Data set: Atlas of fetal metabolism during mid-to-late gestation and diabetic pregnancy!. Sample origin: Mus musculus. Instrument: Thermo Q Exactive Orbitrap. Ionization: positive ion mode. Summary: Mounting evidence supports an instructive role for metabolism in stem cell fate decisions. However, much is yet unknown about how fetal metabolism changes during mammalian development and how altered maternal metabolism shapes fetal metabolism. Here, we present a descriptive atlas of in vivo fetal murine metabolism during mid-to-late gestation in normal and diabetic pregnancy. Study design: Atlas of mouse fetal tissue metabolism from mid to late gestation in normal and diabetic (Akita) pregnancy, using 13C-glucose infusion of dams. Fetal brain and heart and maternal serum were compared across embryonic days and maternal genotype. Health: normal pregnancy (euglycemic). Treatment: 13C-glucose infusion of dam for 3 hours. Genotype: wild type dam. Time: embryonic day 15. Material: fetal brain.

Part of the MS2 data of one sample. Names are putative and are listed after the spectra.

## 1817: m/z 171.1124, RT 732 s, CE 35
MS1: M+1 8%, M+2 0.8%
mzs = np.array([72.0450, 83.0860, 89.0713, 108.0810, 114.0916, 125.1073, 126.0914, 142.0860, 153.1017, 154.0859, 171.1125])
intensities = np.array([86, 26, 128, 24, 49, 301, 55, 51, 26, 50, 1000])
label = ["C3H6NO+ (C5H9NO lost)", "C6H11+ (C2H4N2O2 lost)", "C3H9N2O+ (C5H6O lost)", "C7H10N+ (CH5NO2 lost)", "C6H12NO+ (C2H3NO lost)", "C7H13N2+ (CH2O2 lost)", "C7H12NO+ (CH3NO lost)", "C7H12NO2+ (CH3N lost)", "C8H13N2O+ (H2O lost)", "C8H12NO2+ (NH3 lost)", "precursor"]
## 1824: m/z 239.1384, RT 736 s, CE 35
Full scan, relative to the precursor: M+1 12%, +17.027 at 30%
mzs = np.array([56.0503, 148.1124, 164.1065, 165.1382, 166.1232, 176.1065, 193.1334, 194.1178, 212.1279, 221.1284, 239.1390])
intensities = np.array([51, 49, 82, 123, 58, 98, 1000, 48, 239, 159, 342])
label = ["C3H6N+ (C9H13NO3 lost)", "C10H14N+ (C2H5NO3 lost)", "C10H14NO+ (C2H5NO2 lost)", "C10H17N2+ (C2H2O3 lost)", "C10H16NO+ (C2H3NO2 lost)", "C11H14NO+ (CH5NO2 lost)", "C11H17N2O+ (CH2O2 lost)", "C11H16NO2+ (CH3NO lost)", "C11H18NO3+ (HCN lost)", "C12H17N2O2+ (H2O lost)", "precursor"]
## 1856: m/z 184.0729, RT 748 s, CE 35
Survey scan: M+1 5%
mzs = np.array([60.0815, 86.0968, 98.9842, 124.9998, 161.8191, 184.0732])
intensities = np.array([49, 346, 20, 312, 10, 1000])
label = ["C3H10N+ protonated trimethylamine", "C5H12N+ (H3PO4 lost)", "H4O4P+ (C5H11N lost)", "C2H6O4P+ (C3H9N lost)", "", "precursor"]
## 1863: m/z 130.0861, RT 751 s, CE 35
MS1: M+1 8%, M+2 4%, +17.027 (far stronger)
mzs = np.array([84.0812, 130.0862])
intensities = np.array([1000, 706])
label = ["C5H10N+ (CH2O2 lost)", "precursor"]
## 1864: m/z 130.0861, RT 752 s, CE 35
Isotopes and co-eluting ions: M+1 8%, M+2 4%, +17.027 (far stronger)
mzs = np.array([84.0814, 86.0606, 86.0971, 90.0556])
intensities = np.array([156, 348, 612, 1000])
label = ["C5H10N+ (CH2O2 lost)", "C4H8NO+ (C2H4O lost)", "C5H12N+ (CO2 lost)", "C3H8NO2+ (C3H4 lost)"]
## 1879: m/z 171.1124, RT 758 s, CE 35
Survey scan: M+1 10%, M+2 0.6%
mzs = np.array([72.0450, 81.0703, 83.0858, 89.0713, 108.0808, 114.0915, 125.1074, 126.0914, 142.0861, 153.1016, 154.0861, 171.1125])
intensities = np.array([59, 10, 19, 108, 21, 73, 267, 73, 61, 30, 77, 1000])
label = ["C3H6NO+ (C5H9NO lost)", "", "C6H11+ (C2H4N2O2 lost)", "C3H9N2O+ (C5H6O lost)", "C7H10N+ (CH5NO2 lost)", "C6H12NO+ (C2H3NO lost)", "C7H13N2+ (CH2O2 lost)", "C7H12NO+ (CH3NO lost)", "C7H12NO2+ (CH3N lost)", "C8H13N2O+ (H2O lost)", "C8H12NO2+ (NH3 lost)", "precursor"]
## 1881: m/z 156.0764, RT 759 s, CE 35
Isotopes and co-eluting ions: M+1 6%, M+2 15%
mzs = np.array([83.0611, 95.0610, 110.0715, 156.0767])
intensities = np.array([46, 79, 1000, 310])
label = ["C4H7N2+ (piece *Cc1c[nH]cn1)", "C5H7N2+ (CH3NO2 lost)", "C5H8N3+ histidine immonium", "precursor"]
## 1912: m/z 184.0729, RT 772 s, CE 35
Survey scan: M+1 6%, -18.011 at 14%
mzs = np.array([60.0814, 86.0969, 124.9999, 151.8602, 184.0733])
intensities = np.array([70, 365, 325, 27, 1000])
label = ["C3H10N+ protonated trimethylamine", "C5H12N+ (H3PO4 lost)", "C2H6O4P+ (C3H9N lost)", "", "precursor"]

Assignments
1817 (171.1124): Ion formula C8H15N2O2+; adduct and structure open.
Possible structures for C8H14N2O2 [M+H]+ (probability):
1,5-diazecane-2,6-dione, O=C1CCCCNC(=O)CCN1 (0.10)
other (0.90)
1824 (239.1384): Ion formula C12H19N2O3+; adduct and structure open. (p = 0.98).
Possible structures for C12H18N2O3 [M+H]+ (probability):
O=C(O)C1C2CNCC(C2)C2CCCC(=O)N21 (0.04)
2-amino-6-(2-formyl-5-methylpyrrol-1-yl)hexanoic acid, Cc1ccc(C=O)n1CCCCC(N)C(=O)O (in silico) (0.04)
O=C(O)C1CC2(CN1)CC1(CCCC1)NC2=O (0.03)
other (0.89)
1856 (184.0729): Phosphocholine, C[N+](C)(C)CCOP(=O)([O-])O; C5H15NO4P, [M]+. No standard was run. (p = 0.96).
Possible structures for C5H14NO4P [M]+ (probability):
Phosphocholine, C[N+](C)(C)CCOP(=O)([O-])O (0.96)
other (0.04)
1863 (130.0861): C6H12NO2+; most likely C6H11NO2 as [M+H]+. No structure assigned. Class: Carboxylic acids and derivatives.
Possible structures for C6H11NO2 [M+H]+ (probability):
Pipecolic acid, O=C(O)C1CCCCN1 (0.15)
other (0.85)
1864 (130.0861): Ion formula C6H12NO2+; adduct and structure open. (p = 1.00).
Possible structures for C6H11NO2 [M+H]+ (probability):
2-(prop-1-en-2-ylamino)propanoic acid, C=C(C)NC(C)C(=O)O (0.23)
other (0.77)
1879 (171.1124): Ion formula C8H15N2O2+; adduct and structure open.
Possible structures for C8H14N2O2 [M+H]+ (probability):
1,5-diazecane-2,6-dione, O=C1CCCCNC(=O)CCN1 (0.10)
other (0.90)
1881 (156.0764): histidine, NC(Cc1c[nH]cn1)C(=O)O; C6H9N3O2, [M+H]+. No standard was run.
Possible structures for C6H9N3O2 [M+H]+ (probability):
histidine, NC(Cc1c[nH]cn1)C(=O)O (0.90)
other (0.10)
1912 (184.0729): Phosphocholine, C[N+](C)(C)CCOP(=O)([O-])O; C5H15NO4P, [M]+. No standard was run.
Possible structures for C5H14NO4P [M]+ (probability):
Phosphocholine, C[N+](C)(C)CCOP(=O)([O-])O (0.96)
other (0.04)
